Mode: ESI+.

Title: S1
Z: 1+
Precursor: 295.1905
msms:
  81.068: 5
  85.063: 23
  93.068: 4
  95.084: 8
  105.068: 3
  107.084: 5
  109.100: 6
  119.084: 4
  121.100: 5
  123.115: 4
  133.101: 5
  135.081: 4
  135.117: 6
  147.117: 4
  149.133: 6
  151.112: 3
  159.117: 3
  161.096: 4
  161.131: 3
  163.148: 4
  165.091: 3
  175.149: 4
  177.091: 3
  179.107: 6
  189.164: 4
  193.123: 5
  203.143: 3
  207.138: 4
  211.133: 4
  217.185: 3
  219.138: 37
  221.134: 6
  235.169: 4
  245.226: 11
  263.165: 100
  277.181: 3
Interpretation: Ion C17H27O4+, likely [M+H]+ of C17H26O4; structure open. Elutes at 10.5 min.
Fragment ions: 133.101 C10H13+; 135.117 C10H15+; 149.133 C11H17+; 179.107 C11H15O2+; 193.123 C12H17O2+; 219.138 C14H19O2+ (loss of C3H8O2); 235.169 C15H23O2+ (loss of C2H4O2); 263.165 C16H23O3+ (loss of CH4O)

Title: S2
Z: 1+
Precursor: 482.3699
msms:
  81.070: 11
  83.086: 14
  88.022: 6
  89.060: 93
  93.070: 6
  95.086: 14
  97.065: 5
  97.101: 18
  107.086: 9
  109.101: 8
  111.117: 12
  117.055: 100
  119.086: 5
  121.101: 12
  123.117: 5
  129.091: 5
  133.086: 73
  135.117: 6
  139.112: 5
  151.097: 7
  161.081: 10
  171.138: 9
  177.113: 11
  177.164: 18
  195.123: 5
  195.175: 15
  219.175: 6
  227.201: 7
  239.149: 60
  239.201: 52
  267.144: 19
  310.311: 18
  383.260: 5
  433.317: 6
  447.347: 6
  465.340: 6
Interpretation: Ion C24H52NO8+, likely [M+NH4]+ of C24H48O8; structure open. Elutes at 10.2 min.
Fragment ions: 81.070 C6H9+; 83.086 C6H11+; 89.060 C4H9O2+; 93.070 C7H9+; 95.086 C7H11+; 97.065 C6H9O+; 97.101 C7H13+; 107.086 C8H11+; 109.101 C8H13+; 111.117 C8H15+; 117.055 C5H9O3+; 119.086 C9H11+; 121.101 C9H13+; 123.117 C9H15+; 129.091 C7H13O2+; 133.086 C6H13O3+; 135.117 C10H15+; 139.112 C9H15O+; 151.097 C6H15O4+; 161.081 C7H13O4+; 171.138 C10H19O2+; 177.113 C8H17O4+; 177.164 C13H21+; 195.123 C8H19O5+; 195.175 C13H23O+; 219.175 C15H23O+; 227.201 C14H27O2+; 239.149 C10H23O6+; 239.201 C15H27O2+; 267.144 C11H23O7+; 433.317 C23H45O7+ (loss of CH7NO)

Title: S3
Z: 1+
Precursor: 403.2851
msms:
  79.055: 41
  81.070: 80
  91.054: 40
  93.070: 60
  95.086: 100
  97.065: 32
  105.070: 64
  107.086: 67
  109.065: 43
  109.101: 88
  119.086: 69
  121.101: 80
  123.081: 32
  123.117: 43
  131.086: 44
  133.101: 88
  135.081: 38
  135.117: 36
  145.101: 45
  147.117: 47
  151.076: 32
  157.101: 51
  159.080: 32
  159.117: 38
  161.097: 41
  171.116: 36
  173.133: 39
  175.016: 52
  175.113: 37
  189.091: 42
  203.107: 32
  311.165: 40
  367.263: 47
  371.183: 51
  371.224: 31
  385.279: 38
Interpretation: Ion C25H39O4+, likely [M+H]+ of C25H38O4; structure open. Elutes at 10.3 min.
Fragment ions: 79.055 C6H7+; 81.070 C6H9+; 91.054 C7H7+; 93.070 C7H9+; 95.086 C7H11+; 97.065 C6H9O+; 105.070 C8H9+; 107.086 C8H11+; 109.065 C7H9O+; 109.101 C8H13+; 119.086 C9H11+; 121.101 C9H13+; 123.081 C8H11O+; 123.117 C9H15+; 131.086 C10H11+; 133.101 C10H13+; 135.081 C9H11O+; 135.117 C10H15+; 145.101 C11H13+; 147.117 C11H15+; 151.076 C9H11O2+; 157.101 C12H13+; 159.080 C11H11O+; 159.117 C12H15+; 161.097 C11H13O+; 171.116 C13H15+; 173.133 C13H17+; 175.113 C12H15O+; 189.091 C12H13O2+; 203.107 C13H15O2+; 367.263 C25H35O2+ (loss of 2 H2O)
Structure candidates for C25H38O4 [M+H]+, most likely first: terpestacin, CC1=CCC2(C)C(=O)C(=O)C(=C(C)CO)C2CCC(C)C(O)CCC(C)=CCC1: 0.24; not listed: 0.76

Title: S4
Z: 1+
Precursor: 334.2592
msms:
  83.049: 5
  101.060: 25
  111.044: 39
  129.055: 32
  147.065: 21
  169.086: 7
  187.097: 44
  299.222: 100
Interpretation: Ion C17H36NO5+, likely [M+NH4]+ of C17H32O5; structure open. Class: Fatty Acyls. Elutes at 10.3 min.
Fragment ions: 83.049 C5H7O+; 101.060 C5H9O2+; 111.044 C6H7O2+; 129.055 C6H9O3+; 147.065 C6H11O4+; 169.086 C9H13O3+; 299.222 C17H31O4+ (loss of H2O + NH3)

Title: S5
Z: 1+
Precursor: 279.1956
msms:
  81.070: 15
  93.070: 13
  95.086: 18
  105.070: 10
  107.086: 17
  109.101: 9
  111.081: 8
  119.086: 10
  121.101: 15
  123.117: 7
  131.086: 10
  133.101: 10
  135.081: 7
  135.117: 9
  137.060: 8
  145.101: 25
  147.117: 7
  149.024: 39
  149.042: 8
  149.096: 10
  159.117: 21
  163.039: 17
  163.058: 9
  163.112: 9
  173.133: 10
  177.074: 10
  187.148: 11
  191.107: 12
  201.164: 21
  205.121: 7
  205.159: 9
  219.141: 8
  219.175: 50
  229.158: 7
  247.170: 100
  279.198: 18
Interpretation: Ion formula C17H27O3+; adduct and structure open. Elutes at 10.5 min.
Fragment ions: 81.070 C6H9+; 93.070 C7H9+; 95.086 C7H11+; 105.070 C8H9+; 107.086 C8H11+; 109.101 C8H13+; 111.081 C7H11O+; 119.086 C9H11+; 121.101 C9H13+; 123.117 C9H15+; 131.086 C10H11+; 133.101 C10H13+; 135.081 C9H11O+; 135.117 C10H15+; 137.060 C8H9O2+; 145.101 C11H13+; 147.117 C11H15+; 149.096 C10H13O+; 159.117 C12H15+; 163.112 C11H15O+; 173.133 C13H17+; 187.148 C14H19+ (loss of C3H8O3); 191.107 C12H15O2+ (loss of C5H12O); 201.164 C15H21+ (loss of C2H6O3); 205.159 C14H21O+ (loss of C3H6O2); 219.175 C15H23O+ (loss of C2H4O2); 229.158 C16H21O+ (loss of CH6O2); 247.170 C16H23O2+ (loss of CH4O); 279.198 C17H27O3+ precursor

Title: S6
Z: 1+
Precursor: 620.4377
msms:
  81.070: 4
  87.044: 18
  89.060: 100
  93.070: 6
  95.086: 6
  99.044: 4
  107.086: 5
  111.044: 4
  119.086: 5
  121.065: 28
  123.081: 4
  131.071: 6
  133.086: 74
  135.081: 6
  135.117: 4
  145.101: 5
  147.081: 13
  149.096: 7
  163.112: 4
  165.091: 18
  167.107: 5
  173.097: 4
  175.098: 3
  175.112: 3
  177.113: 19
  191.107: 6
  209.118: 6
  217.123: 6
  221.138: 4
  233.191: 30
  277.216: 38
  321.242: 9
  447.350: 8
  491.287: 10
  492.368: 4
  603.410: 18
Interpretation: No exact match. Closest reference: Nonoxynol-9, CCCCCCCCCc1ccc(OCCOCCOCCOCCOCCOCCOCCOCCOCCO)cc1 ([M+NH4]+ 634.4525), shifted by -14.0157 (-CH2). That gives C32H58O10 ([M+NH4]+). Likely change: one CH2 fewer (demethylated form or lower homolog). The scaffold is a hypothesis. Elutes at 10.4 min.
Fragment ions: 87.044 C4H7O2+; 89.060 C4H9O2+; 93.070 C7H9+; 119.086 C9H11+; 121.065 C8H9O+; 131.071 C6H11O3+; 133.086 C6H13O3+; 135.081 C9H11O+; 147.081 C10H11O+; 149.096 C10H13O+; 163.112 C11H15O+; 165.091 C10H13O2+; 175.098 C8H15O4+; 177.113 C8H17O4+; 191.107 C12H15O2+; 209.118 C12H17O3+; 221.138 C10H21O5+; 233.191 C16H25O+; 277.216 C18H29O2+; 321.242 C20H33O3+; 491.287 C24H43O10+; 603.410 C32H59O10+ (loss of NH3)

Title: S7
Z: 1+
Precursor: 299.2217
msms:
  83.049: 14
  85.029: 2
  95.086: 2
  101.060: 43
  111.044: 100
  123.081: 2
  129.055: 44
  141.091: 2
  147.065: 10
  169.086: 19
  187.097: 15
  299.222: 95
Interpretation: Ion formula C17H31O4+; adduct and structure open. Class: Fatty Acyls. Elutes at 10.3 min.
Fragment ions: 83.049 C5H7O+; 101.060 C5H9O2+; 111.044 C6H7O2+; 129.055 C6H9O3+; 147.065 C6H11O4+; 169.086 C9H13O3+; 187.097 C9H15O4+; 299.222 C17H31O4+ precursor

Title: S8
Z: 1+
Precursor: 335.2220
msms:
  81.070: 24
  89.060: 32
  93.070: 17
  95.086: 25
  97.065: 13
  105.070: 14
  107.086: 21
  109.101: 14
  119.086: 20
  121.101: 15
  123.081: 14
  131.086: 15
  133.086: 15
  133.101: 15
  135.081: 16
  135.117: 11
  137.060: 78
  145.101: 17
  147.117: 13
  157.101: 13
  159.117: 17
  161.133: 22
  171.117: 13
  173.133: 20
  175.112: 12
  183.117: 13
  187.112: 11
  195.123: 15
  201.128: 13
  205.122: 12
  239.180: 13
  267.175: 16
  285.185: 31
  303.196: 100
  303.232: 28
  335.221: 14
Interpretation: Ion formula C20H31O4+; adduct and structure open. Elutes at 10.3 min.
Fragment ions: 81.070 C6H9+; 93.070 C7H9+; 95.086 C7H11+; 97.065 C6H9O+; 105.070 C8H9+; 107.086 C8H11+; 109.101 C8H13+; 119.086 C9H11+; 121.101 C9H13+; 123.081 C8H11O+; 131.086 C10H11+; 133.101 C10H13+; 135.081 C9H11O+; 135.117 C10H15+; 137.060 C8H9O2+; 145.101 C11H13+; 147.117 C11H15+; 157.101 C12H13+; 159.117 C12H15+; 161.133 C12H17+; 171.117 C13H15+; 173.133 C13H17+; 175.112 C12H15O+; 183.117 C14H15+; 187.112 C13H15O+; 201.128 C14H17O+; 205.122 C13H17O2+; 239.180 C18H23+ (loss of C2H8O4); 267.175 C19H23O+ (loss of CH8O3); 285.185 C19H25O2+ (loss of CH6O2); 303.196 C19H27O3+ (loss of CH4O); 335.221 C20H31O4+ precursor

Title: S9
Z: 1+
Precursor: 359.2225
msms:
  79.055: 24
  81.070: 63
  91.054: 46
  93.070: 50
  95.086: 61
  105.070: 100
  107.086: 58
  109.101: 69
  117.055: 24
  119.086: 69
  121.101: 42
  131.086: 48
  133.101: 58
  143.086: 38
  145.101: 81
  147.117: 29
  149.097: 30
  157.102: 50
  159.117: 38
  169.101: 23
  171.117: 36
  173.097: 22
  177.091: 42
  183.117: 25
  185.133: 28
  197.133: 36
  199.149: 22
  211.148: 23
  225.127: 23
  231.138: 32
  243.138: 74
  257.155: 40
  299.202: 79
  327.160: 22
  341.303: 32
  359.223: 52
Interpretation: Ion formula C22H31O4+; adduct and structure open. Elutes at 10.2 min.
Fragment ions: 79.055 C6H7+; 81.070 C6H9+; 91.054 C7H7+; 93.070 C7H9+; 95.086 C7H11+; 105.070 C8H9+; 107.086 C8H11+; 109.101 C8H13+; 117.055 C5H9O3+; 119.086 C9H11+; 121.101 C9H13+; 131.086 C10H11+; 133.101 C10H13+; 143.086 C11H11+; 145.101 C11H13+; 147.117 C11H15+; 149.097 C10H13O+; 157.102 C12H13+; 159.117 C12H15+; 169.101 C13H13+; 171.117 C13H15+; 173.097 C12H13O+; 177.091 C11H13O2+; 183.117 C14H15+; 185.133 C14H17+; 197.133 C15H17+; 199.149 C15H19+; 211.148 C16H19+; 225.127 C16H17O+; 231.138 C15H19O2+; 243.138 C16H19O2+; 359.223 C22H31O4+ precursor

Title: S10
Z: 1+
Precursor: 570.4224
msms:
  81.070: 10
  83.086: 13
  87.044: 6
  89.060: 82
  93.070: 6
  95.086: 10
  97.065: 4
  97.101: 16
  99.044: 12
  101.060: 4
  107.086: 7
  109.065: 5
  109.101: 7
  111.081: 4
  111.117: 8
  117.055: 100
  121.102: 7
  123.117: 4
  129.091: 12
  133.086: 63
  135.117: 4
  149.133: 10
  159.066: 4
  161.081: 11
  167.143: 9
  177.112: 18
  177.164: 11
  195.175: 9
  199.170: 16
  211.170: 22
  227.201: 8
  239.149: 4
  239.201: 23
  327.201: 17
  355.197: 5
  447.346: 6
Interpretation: Ion C28H60NO10+, likely [M+NH4]+ of C28H56O10; structure open. Elutes at 10.2 min.
Fragment ions: 81.070 C6H9+; 83.086 C6H11+; 87.044 C4H7O2+; 89.060 C4H9O2+; 93.070 C7H9+; 95.086 C7H11+; 97.065 C6H9O+; 97.101 C7H13+; 99.044 C5H7O2+; 101.060 C5H9O2+; 107.086 C8H11+; 109.065 C7H9O+; 109.101 C8H13+; 111.117 C8H15+; 117.055 C5H9O3+; 121.102 C9H13+; 129.091 C7H13O2+; 133.086 C6H13O3+; 135.117 C10H15+; 149.133 C11H17+; 159.066 C7H11O4+; 161.081 C7H13O4+; 167.143 C11H19O+; 177.112 C8H17O4+; 177.164 C13H21+; 195.175 C13H23O+; 199.170 C12H23O2+; 211.170 C13H23O2+; 227.201 C14H27O2+; 239.201 C15H27O2+; 327.201 C14H31O8+; 355.197 C15H31O9+

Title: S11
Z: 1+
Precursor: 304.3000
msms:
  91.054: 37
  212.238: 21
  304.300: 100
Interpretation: [M]+ of C21H38N: Benzododecinium, CCCCCCCCCCCC[N+](C)(C)Cc1ccccc1, or an isomer much like it. Class: Benzene and substituted derivatives. Elutes at 10.0 min.
Fragment ions: 91.054 C7H7+; 212.238 C14H30N+ (loss of C7H8); 304.300 C21H38N+ precursor
Structure candidates for C21H38N [M]+, most likely first: Benzododecinium, CCCCCCCCCCCC[N+](C)(C)Cc1ccccc1: 0.97; not listed: 0.03

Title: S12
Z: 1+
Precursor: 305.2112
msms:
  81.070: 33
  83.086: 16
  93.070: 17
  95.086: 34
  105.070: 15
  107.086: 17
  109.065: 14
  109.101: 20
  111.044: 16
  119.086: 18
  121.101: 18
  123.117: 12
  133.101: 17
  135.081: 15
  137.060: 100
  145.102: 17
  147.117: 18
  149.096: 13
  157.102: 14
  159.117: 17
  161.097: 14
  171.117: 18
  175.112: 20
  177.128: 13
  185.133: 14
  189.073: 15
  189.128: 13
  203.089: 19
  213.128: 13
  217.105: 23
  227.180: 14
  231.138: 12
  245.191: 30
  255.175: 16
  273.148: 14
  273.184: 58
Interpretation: Ion formula C19H29O3+; adduct and structure open. Elutes at 10.5 min.
Fragment ions: 81.070 C6H9+; 83.086 C6H11+; 93.070 C7H9+; 95.086 C7H11+; 105.070 C8H9+; 107.086 C8H11+; 109.065 C7H9O+; 109.101 C8H13+; 111.044 C6H7O2+; 119.086 C9H11+; 121.101 C9H13+; 123.117 C9H15+; 133.101 C10H13+; 135.081 C9H11O+; 137.060 C8H9O2+; 145.102 C11H13+; 147.117 C11H15+; 149.096 C10H13O+; 157.102 C12H13+; 159.117 C12H15+; 161.097 C11H13O+; 171.117 C13H15+; 175.112 C12H15O+; 177.128 C12H17O+; 185.133 C14H17+; 189.128 C13H17O+; 227.180 C17H23+ (loss of C2H6O3); 231.138 C15H19O2+ (loss of C4H10O); 245.191 C17H25O+ (loss of C2H4O2); 255.175 C18H23O+ (loss of CH6O2)

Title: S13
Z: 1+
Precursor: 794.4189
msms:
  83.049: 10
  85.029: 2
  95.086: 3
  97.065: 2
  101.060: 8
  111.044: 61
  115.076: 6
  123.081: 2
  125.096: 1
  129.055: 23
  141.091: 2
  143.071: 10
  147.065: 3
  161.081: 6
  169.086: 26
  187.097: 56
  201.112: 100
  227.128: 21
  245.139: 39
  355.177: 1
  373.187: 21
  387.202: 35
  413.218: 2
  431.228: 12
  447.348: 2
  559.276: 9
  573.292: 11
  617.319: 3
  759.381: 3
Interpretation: Ion C37H64NO17+, likely [M+NH4]+ of C37H60O17; structure open. Elutes at 10.1 min.
Fragment ions: 83.049 C5H7O+; 101.060 C5H9O2+; 111.044 C6H7O2+; 115.076 C6H11O2+; 129.055 C6H9O3+; 143.071 C7H11O3+; 161.081 C7H13O4+; 169.086 C9H13O3+; 187.097 C9H15O4+; 201.112 C10H17O4+; 227.128 C12H19O4+; 245.139 C12H21O5+; 373.187 C18H29O8+; 387.202 C19H31O8+; 431.228 C21H35O9+; 559.276 C27H43O12+; 573.292 C28H45O12+

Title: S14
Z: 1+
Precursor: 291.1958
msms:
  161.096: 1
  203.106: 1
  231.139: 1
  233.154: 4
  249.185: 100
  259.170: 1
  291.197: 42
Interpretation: Ion formula C18H27O3+; adduct and structure open. Elutes at 10.1 min.
Fragment ions: 249.185 C16H25O2+ (loss of C2H2O); 291.197 C18H27O3+ precursor

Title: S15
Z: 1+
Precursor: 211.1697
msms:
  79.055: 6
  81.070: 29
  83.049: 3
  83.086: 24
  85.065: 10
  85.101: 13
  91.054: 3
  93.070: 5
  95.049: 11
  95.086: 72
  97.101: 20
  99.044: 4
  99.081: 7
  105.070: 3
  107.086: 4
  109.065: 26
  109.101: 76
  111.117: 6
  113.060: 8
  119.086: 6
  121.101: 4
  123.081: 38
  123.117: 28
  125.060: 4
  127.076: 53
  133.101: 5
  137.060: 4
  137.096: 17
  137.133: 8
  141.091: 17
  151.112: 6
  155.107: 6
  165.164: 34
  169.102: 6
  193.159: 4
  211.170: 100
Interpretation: Ion C13H23O2+, likely [M+H]+ of C13H22O2; structure open. Elutes at 10.1 min.
Fragment ions: 79.055 C6H7+; 81.070 C6H9+; 83.049 C5H7O+; 83.086 C6H11+; 85.065 C5H9O+; 85.101 C6H13+; 91.054 C7H7+; 93.070 C7H9+; 95.049 C6H7O+; 95.086 C7H11+; 97.101 C7H13+; 99.044 C5H7O2+; 99.081 C6H11O+; 105.070 C8H9+; 107.086 C8H11+; 109.065 C7H9O+; 109.101 C8H13+; 111.117 C8H15+; 113.060 C6H9O2+ (loss of C7H14); 121.101 C9H13+ (loss of C4H10O2); 123.081 C8H11O+ (loss of C5H12O); 123.117 C9H15+ (loss of C4H8O2); 125.060 C7H9O2+ (loss of C6H14); 127.076 C7H11O2+ (loss of C6H12); 133.101 C10H13+ (loss of C3H10O2); 137.096 C9H13O+ (loss of C4H10O); 137.133 C10H17+ (loss of C3H6O2); 141.091 C8H13O2+ (loss of C5H10); 151.112 C10H15O+ (loss of C3H8O); 155.107 C9H15O2+ (loss of C4H8); 165.164 C12H21+ (loss of CH2O2); 193.159 C13H21O+ (loss of H2O); 211.170 C13H23O2+ precursor

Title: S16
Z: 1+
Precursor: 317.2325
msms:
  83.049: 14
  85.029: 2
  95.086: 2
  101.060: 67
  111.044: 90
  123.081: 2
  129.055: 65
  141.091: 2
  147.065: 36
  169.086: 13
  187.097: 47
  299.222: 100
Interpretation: Ion C17H33O5+, likely [M+H]+ of C17H32O5; structure open. Class: Fatty Acyls. Elutes at 10.3 min.
Fragment ions: 83.049 C5H7O+; 101.060 C5H9O2+; 111.044 C6H7O2+; 129.055 C6H9O3+; 147.065 C6H11O4+; 169.086 C9H13O3+; 187.097 C9H15O4+; 299.222 C17H31O4+ (loss of H2O)

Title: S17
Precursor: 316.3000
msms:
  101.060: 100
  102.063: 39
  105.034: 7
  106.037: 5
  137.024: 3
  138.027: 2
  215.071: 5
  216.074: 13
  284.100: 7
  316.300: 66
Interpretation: Unknown. Elutes at 10.1 min.

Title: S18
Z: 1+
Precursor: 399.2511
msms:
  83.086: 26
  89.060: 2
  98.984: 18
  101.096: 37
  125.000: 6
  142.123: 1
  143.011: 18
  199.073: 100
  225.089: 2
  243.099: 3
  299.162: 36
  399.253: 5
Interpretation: Level 2: Tri(butoxyethyl)phosphate | C18H39O7P | [M+H]+ | CCCCOCCOP(=O)(OCCOCCCC)OCCOCCCC A positional isomer or stereoisomer could give the same spectrum. (Organic phosphoric acids and derivatives). Elutes at 10.4 min.
Fragment ions: 83.086 C6H11+; 98.984 H4O4P+; 101.096 C6H13O+ from *CCOCCCC; 125.000 C2H6O4P+; 143.011 C2H8O5P+; 199.073 C6H16O5P+; 225.089 C8H18O5P+; 243.099 C8H20O6P+; 299.162 C12H28O6P+ from *OP(=O)(OCCOCCCC)OCCOCCCC; 399.253 C18H40O7P+ precursor

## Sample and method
Source given for the study: environmental samples
Instrument: Q Exactive
Study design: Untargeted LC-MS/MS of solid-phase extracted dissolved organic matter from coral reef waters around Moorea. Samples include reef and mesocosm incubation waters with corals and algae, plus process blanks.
Extract: solid-phase extraction (PPL)
Material: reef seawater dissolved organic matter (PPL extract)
Setting: coral reef, Moorea
Study: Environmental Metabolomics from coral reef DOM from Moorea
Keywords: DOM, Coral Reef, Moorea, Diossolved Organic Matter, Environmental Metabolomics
